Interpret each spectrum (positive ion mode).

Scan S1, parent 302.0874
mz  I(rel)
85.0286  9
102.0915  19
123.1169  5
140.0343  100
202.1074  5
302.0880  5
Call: Ion formula C12H16NO8+; adduct and structure open. RT = 0.4 min.
Peaks:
  302.0880 C12H16NO8+ precursor
  202.1074 C9H16NO4+ (loss of C3O4)
  140.0343 C6H6NO3+ (loss of C6H10O5)
  123.1169 C9H15+ (loss of C3HNO8)
  102.0915 C5H12NO+ (loss of C7H4O7)
  85.0286 C4H5O2+

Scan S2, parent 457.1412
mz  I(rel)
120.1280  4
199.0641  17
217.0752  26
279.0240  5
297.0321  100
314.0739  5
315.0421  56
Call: No annotation. RT = 0.7 min

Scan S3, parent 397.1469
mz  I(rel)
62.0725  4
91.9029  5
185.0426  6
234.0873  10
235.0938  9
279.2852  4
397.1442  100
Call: Not annotated. RT = 1.9 min

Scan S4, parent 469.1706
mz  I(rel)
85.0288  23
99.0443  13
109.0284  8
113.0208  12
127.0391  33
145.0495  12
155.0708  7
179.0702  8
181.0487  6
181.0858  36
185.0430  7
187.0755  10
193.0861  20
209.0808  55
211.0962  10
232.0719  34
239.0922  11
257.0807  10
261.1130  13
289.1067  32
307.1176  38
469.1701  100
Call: Ion formula C22H29O11+; adduct and structure open. Another ion of the same compound would help confirm this. RT = 2.3 min.
Peaks:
  469.1701 C22H29O11+ precursor
  307.1176 C16H19O6+ (loss of C6H10O5)
  289.1067 C16H17O5+ (loss of C6H12O6)
  261.1130 C15H17O4+
  257.0807 C15H13O4+
  239.0922 C12H15O5+
  211.0962 C11H15O4+
  209.0808 C11H13O4+
  193.0861 C11H13O3+
  187.0755 C12H11O2+
  181.0858 C10H13O3+
  179.0702 C10H11O3+
  155.0708 C8H11O3+
  145.0495 C6H9O4+
  127.0391 C6H7O3+
  109.0284 C6H5O2+
  99.0443 C5H7O2+
  85.0288 C4H5O2+

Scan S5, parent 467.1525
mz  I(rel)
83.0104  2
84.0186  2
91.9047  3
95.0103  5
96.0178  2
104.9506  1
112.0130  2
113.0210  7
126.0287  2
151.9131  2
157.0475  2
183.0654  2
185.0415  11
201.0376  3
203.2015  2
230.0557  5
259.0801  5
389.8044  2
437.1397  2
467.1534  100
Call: C20H28NaO11+; most likely C20H28O11 as [M+Na]+. No structure assigned. RT = 2.5 min.
Ranked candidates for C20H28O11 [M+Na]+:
  COC(=O)C=Cc1ccc(OC(CO)COC2OC(CO)C(O)C(O)C2O)c(OC)c1 (in silico) (11%)
  something else (89%)
Peaks:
  467.1534 C20H28NaO11+ precursor
  230.0557 C11H11NaO4+•
  201.0376 C6H10NaO6+
  185.0415 C6H10NaO5+
  183.0654 C9H11O4+
  157.0475 C5H10NaO4+
  113.0210 C3H6NaO3+
  95.0103 C3H4NaO2+
  83.0104 C2H4NaO2+

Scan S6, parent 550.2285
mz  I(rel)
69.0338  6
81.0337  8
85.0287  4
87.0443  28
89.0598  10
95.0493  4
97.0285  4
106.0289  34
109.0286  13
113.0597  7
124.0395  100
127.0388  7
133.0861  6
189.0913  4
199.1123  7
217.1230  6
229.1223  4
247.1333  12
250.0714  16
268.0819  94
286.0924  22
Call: Ion formula C27H36NO11+; adduct and structure open. RT = 2.7 min.
Peaks:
  286.0924 C12H16NO7+
  268.0819 C12H14NO6+
  250.0714 C12H12NO5+
  247.1333 C15H19O3+
  229.1223 C15H17O2+
  217.1230 C14H17O2+
  199.1123 C14H15O+
  189.0913 C12H13O2+
  133.0861 C6H13O3+
  127.0388 C6H7O3+
  124.0395 C6H6NO2+
  113.0597 C6H9O2+
  109.0286 C6H5O2+
  106.0289 C6H4NO+
  97.0285 C5H5O2+
  95.0493 C6H7O+
  89.0598 C4H9O2+
  87.0443 C4H7O2+
  85.0287 C4H5O2+
  81.0337 C5H5O+
  69.0338 C4H5O+

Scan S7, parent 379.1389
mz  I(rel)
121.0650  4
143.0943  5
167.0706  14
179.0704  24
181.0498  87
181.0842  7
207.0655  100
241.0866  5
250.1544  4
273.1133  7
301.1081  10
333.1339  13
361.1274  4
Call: C19H23O8+; most likely C19H22O8 as [M+H]+. No structure assigned. RT = 2.7 min.
Ranked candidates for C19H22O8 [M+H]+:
  COc1cc(C(=O)C(CO)c2cc(OC)c(O)c(OC)c2)cc(OC)c1O (19%)
  COc1cc(C(=O)C(CO)Oc2c(OC)cccc2OC)cc(OC)c1O (7%)
  something else (74%)
Peaks:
  333.1339 C18H21O6+ (loss of CH2O2)
  301.1081 C17H17O5+ (loss of C2H6O3)
  273.1133 C16H17O4+ (loss of C3H6O4)
  241.0866 C15H13O3+ (loss of C4H10O5)
  207.0655 C11H11O4+ (loss of C8H12O4)
  181.0498 C9H9O4+ (loss of C10H14O4)
  179.0704 C10H11O3+
  167.0706 C9H11O3+
  121.0650 C8H9O+

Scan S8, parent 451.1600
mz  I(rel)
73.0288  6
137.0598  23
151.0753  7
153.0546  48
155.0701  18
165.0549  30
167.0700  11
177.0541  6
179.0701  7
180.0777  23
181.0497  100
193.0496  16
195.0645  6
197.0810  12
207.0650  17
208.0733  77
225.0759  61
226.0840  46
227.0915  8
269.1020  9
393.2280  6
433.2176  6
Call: Ion formula C22H27O10+; adduct and structure open. Class: Organooxygen compounds. RT = 3.0 min.
Peaks:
  269.1020 C13H17O6+ (loss of C9H10O4)
  227.0915 C11H15O5+
  226.0840 C11H14O5+•
  225.0759 C11H13O5+
  208.0733 C11H12O4+•
  207.0650 C11H11O4+
  197.0810 C10H13O4+
  195.0645 C10H11O4+
  193.0496 C10H9O4+
  181.0497 C9H9O4+
  180.0777 C10H12O3+•
  179.0701 C10H11O3+
  177.0541 C10H9O3+
  167.0700 C9H11O3+
  165.0549 C9H9O3+
  155.0701 C8H11O3+
  153.0546 C8H9O3+
  151.0753 C9H11O2+
  137.0598 C8H9O2+
  73.0288 C3H5O2+

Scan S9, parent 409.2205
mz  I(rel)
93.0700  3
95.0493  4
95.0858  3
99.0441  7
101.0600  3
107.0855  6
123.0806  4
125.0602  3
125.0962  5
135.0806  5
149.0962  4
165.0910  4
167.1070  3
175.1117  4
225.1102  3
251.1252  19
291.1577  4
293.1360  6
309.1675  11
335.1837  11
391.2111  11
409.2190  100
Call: C20H34NaO7+; most likely C20H34O7 as [M+Na]+. No structure assigned. RT = 3.2 min.
Ranked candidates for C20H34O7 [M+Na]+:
  oleandolide, CC1CC2(CO2)C(=O)C(C)C(O)C(C)C(C)OC(=O)C(C)C(O)C(C)C1O (12%)
  CCC1OC(=O)C(C)C(O)C(C)C(O)C(C)=CC(C)C(=O)CC(O)C1(C)O (3%)
  something else (85%)
Peaks:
  409.2190 C20H34NaO7+ precursor
  335.1837 C17H28NaO5+ (loss of C3H6O2)
  309.1675 C15H26NaO5+ (loss of C5H8O2)
  293.1360 C14H22NaO5+ (loss of C6H12O2)
  291.1577 C15H24NaO4+ (loss of C5H10O3)
  251.1252 C12H20NaO4+ (loss of C8H14O3)
  225.1102 C10H18NaO4+ (loss of C10H16O3)
  175.1117 C12H15O+
  167.1070 C10H15O2+
  165.0910 C10H13O2+
  149.0962 C10H13O+
  135.0806 C9H11O+
  125.0962 C8H13O+
  125.0602 C7H9O2+
  123.0806 C8H11O+
  107.0855 C8H11+
  101.0600 C5H9O2+
  99.0441 C5H7O2+
  95.0858 C7H11+
  95.0493 C6H7O+
  93.0700 C7H9+

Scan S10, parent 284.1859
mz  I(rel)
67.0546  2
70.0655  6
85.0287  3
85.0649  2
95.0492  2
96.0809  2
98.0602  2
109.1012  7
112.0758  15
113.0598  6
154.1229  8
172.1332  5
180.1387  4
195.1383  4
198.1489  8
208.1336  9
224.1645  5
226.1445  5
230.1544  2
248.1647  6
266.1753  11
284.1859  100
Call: Ion formula C15H26NO4+; adduct and structure open. RT = 3.3 min.
Peaks:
  284.1859 C15H26NO4+ precursor
  266.1753 C15H24NO3+ (loss of H2O)
  248.1647 C15H22NO2+ (loss of 2 H2O)
  230.1544 C15H20NO+ (loss of 3 H2O)
  226.1445 C12H20NO3+ (loss of C3H6O)
  224.1645 C13H22NO2+ (loss of C2H4O2)
  208.1336 C12H18NO2+ (loss of C3H8O2)
  198.1489 C11H20NO2+ (loss of C4H6O2)
  195.1383 C12H19O2+ (loss of C3H7NO2)
  180.1387 C11H18NO+ (loss of C4H8O3)
  172.1332 C9H18NO2+ (loss of C6H8O2)
  154.1229 C9H16NO+ (loss of C6H10O3)
  113.0598 C6H9O2+ (loss of C9H17NO2)
  112.0758 C6H10NO+ (loss of C9H16O3)
  109.1012 C8H13+ (loss of C7H13NO4)
  98.0602 C5H8NO+ (loss of C10H18O3)
  96.0809 C6H10N+ (loss of C9H16O4)
  95.0492 C6H7O+ (loss of C9H19NO3)
  85.0649 C5H9O+ (loss of C10H17NO3)
  85.0287 C4H5O2+ (loss of C11H21NO2)
  70.0655 C4H8N+
  67.0546 C5H7+

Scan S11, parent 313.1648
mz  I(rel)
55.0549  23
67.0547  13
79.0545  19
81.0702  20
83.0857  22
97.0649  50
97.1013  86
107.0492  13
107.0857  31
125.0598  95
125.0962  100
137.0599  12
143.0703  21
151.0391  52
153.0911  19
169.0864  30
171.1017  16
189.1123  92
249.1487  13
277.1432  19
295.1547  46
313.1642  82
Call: C16H25O6+; most likely C16H24O6 as [M+H]+. No structure assigned. RT = 3.4 min.
Peaks:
  313.1642 C16H25O6+ precursor
  295.1547 C16H23O5+ (loss of H2O)
  277.1432 C16H21O4+ (loss of 2 H2O)
  249.1487 C15H21O3+ (loss of CH2O2 + H2O)
  189.1123 C9H17O4+ (loss of C7H8O2)
  171.1017 C9H15O3+ (loss of C7H10O3)
  169.0864 C9H13O3+ (loss of C7H12O3)
  153.0911 C9H13O2+ (loss of C7H12O4)
  151.0391 C8H7O3+ (loss of C8H18O3)
  143.0703 C7H11O3+ (loss of C9H14O3)
  137.0599 C8H9O2+ (loss of C8H16O4)
  125.0962 C8H13O+ (loss of C8H12O5)
  125.0598 C7H9O2+ (loss of C9H16O4)
  107.0857 C8H11+
  107.0492 C7H7O+
  97.1013 C7H13+
  97.0649 C6H9O+
  83.0857 C6H11+
  81.0702 C6H9+
  79.0545 C6H7+
  67.0547 C5H7+
  55.0549 C4H7+

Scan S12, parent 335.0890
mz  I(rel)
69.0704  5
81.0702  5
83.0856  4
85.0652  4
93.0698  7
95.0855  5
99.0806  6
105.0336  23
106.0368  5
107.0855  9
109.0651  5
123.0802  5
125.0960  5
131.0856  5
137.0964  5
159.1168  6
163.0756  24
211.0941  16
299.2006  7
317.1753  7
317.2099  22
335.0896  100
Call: Ion formula C18H16NaO5+; adduct and structure open. Another ion of the same compound would help confirm this. RT = 4.4 min.
Peaks:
  335.0896 C18H16NaO5+ precursor
  163.0756 C10H11O2+ (loss of C8H5NaO3)
  131.0856 C10H11+
  123.0802 C8H11O+
  109.0651 C7H9O+
  107.0855 C8H11+
  105.0336 C7H5O+
  99.0806 C6H11O+
  95.0855 C7H11+
  93.0698 C7H9+
  85.0652 C5H9O+
  83.0856 C6H11+
  81.0702 C6H9+
  69.0704 C5H9+

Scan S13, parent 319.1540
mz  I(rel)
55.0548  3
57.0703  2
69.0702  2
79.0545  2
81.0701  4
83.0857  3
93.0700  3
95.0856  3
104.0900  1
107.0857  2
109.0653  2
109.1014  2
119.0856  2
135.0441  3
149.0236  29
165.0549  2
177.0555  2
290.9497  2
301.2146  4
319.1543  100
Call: Ion formula C18H23O5+; adduct and structure open. RT = 5.1 min.
Peaks:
  319.1543 C18H23O5+ precursor
  177.0555 C10H9O3+ (loss of C8H14O2)
  165.0549 C9H9O3+ (loss of C9H14O2)
  149.0236 C8H5O3+ (loss of C10H18O2)
  135.0441 C8H7O2+ (loss of C10H16O3)
  119.0856 C9H11+
  109.1014 C8H13+
  109.0653 C7H9O+
  107.0857 C8H11+
  95.0856 C7H11+
  93.0700 C7H9+
  83.0857 C6H11+
  81.0701 C6H9+
  79.0545 C6H7+
  69.0702 C5H9+
  57.0703 C4H9+
  55.0548 C4H7+

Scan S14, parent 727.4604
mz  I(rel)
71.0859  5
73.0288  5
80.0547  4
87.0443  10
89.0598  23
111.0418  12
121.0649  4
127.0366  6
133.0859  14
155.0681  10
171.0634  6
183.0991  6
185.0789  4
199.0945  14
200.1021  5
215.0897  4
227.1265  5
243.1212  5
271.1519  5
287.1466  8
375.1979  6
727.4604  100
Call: C37H68NaO12+; most likely C37H68O12 as [M+Na]+. No structure assigned. RT = 5.7 min.
Ranked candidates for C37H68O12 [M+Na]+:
  CCCCCCC(C)(C)c1ccc(OCCOCCOCCOCCOCCOCCOCCOCCOCCOCCOCCO)cc1 (11%)
  CCCCCCCCCc1ccc(OCCOCCOCCOCCOCCOCCOCCOCCOCCOCCOCCO)cc1 (11%)
  something else (78%)
Peaks:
  727.4604 C37H68NaO12+ precursor
  287.1466 C12H24NaO6+
  271.1519 C12H24NaO5+
  243.1212 C10H20NaO5+
  227.1265 C10H20NaO4+
  215.0897 C8H16NaO5+
  199.0945 C8H16NaO4+
  185.0789 C7H14NaO4+
  183.0991 C8H16NaO3+
  171.0634 C6H12NaO4+
  155.0681 C6H12NaO3+
  133.0859 C6H13O3+
  127.0366 C4H8NaO3+
  121.0649 C8H9O+
  111.0418 C4H8NaO2+
  89.0598 C4H9O2+
  87.0443 C4H7O2+
  73.0288 C3H5O2+
  71.0859 C5H11+

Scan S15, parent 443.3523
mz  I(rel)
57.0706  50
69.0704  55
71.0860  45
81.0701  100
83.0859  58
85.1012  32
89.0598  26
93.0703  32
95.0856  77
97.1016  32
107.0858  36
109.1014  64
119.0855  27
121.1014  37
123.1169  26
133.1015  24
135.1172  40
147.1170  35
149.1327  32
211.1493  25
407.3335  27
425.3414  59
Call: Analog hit: FA 22:1 | [M+H]+ | delta +104.0262 | +C7H4O. Formula C29H46O3, [M+H]+. The link is tentative. RT = 6.6 min.
Peaks:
  425.3414 C29H45O2+ (loss of H2O)
  149.1327 C11H17+
  135.1172 C10H15+
  123.1169 C9H15+
  121.1014 C9H13+
  109.1014 C8H13+
  107.0858 C8H11+
  97.1016 C7H13+
  95.0856 C7H11+
  93.0703 C7H9+
  85.1012 C6H13+
  83.0859 C6H11+
  81.0701 C6H9+
  71.0860 C5H11+
  69.0704 C5H9+
  57.0706 C4H9+

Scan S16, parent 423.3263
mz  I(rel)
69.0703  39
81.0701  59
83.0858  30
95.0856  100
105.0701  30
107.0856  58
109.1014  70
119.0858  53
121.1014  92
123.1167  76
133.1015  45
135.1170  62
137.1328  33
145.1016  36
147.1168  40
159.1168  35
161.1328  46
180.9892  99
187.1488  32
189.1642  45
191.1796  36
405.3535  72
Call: Ion formula C29H43O2+; adduct and structure open. Another ion of the same compound would help confirm this. RT = 6.6 min.
Peaks:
  191.1796 C14H23+
  189.1642 C14H21+
  187.1488 C14H19+
  161.1328 C12H17+
  159.1168 C12H15+
  147.1168 C11H15+
  145.1016 C11H13+
  137.1328 C10H17+
  135.1170 C10H15+
  133.1015 C10H13+
  123.1167 C9H15+
  121.1014 C9H13+
  119.0858 C9H11+
  109.1014 C8H13+
  107.0856 C8H11+
  105.0701 C8H9+
  95.0856 C7H11+
  83.0858 C6H11+
  81.0701 C6H9+
  69.0703 C5H9+

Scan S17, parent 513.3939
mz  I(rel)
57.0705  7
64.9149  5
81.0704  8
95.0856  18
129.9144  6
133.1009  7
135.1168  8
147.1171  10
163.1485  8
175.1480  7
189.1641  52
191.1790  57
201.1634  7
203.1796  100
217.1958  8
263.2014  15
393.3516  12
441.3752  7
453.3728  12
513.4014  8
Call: Ion formula C33H53O4+; adduct and structure open. Class: Prenol lipids. RT = 7.0 min.
Peaks:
  453.3728 C31H49O2+ (loss of C2H4O2)
  393.3516 C29H45+ (loss of C4H8O4)
  263.2014 C17H27O2+
  217.1958 C16H25+
  203.1796 C15H23+
  201.1634 C15H21+
  191.1790 C14H23+
  189.1641 C14H21+
  175.1480 C13H19+
  163.1485 C12H19+
  147.1171 C11H15+
  135.1168 C10H15+
  133.1009 C10H13+
  95.0856 C7H11+
  81.0704 C6H9+
  57.0705 C4H9+

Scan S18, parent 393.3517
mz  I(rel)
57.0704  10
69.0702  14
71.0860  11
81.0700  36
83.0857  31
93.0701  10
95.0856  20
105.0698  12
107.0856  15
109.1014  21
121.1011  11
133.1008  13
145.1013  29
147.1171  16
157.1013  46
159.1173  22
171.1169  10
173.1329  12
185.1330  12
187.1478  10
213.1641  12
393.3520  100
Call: Ion formula C29H45+; adduct and structure open. Another ion of the same compound would help confirm this. RT = 7.1 min.
Peaks:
  393.3520 C29H45+ precursor
  213.1641 C16H21+ (loss of C13H24)
  187.1478 C14H19+
  185.1330 C14H17+
  173.1329 C13H17+
  171.1169 C13H15+
  159.1173 C12H15+
  157.1013 C12H13+
  147.1171 C11H15+
  145.1013 C11H13+
  133.1008 C10H13+
  121.1011 C9H13+
  109.1014 C8H13+
  107.0856 C8H11+
  105.0698 C8H9+
  95.0856 C7H11+
  93.0701 C7H9+
  83.0857 C6H11+
  81.0700 C6H9+
  71.0860 C5H11+
  69.0702 C5H9+
  57.0704 C4H9+

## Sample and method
Organism or sample type: Homo sapiens
Mass spectrometer: Q Exactive
Sample metadata: time: day 31; treatment: bacteriophage therapy with antibiotics; extract: ethanol-water (1:1); material: skin swab; clinical group: Staphylococcus aureus device infection; method: C18 reverse phase, positive ESI, Q Exactive
Project: Bacteriophage
Keywords: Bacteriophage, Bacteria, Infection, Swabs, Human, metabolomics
